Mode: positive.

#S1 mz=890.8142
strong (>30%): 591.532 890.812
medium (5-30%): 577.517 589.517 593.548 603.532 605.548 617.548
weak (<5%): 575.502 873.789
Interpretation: triacylglycerol; TG 53:2; C56H104O6; [M+NH4]+. Only the total of carbons and double bonds is known. RT 645 s.
Peaks:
- 890.812 precursor
- 589.517 C38H69O4+
- 577.517 C37H69O4+
- 575.502 C37H67O4+

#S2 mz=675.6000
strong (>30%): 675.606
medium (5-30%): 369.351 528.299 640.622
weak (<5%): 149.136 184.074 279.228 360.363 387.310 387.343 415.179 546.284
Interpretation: No annotation. RT 649 s.

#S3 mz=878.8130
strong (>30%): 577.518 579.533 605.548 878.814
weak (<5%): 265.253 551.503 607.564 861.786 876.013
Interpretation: triacylglycerol; TG 52:1; C55H104O6; [M+NH4]+. Only the total of carbons and double bonds is known. RT 649 s.
Peaks:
- 878.814 precursor
- 605.548 C39H73O4+
- 579.533 C37H71O4+
- 577.518 C37H69O4+

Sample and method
Organism or sample type: Rattus norvegicus
Method: RP LC-QTOF
Material: plasma
Project: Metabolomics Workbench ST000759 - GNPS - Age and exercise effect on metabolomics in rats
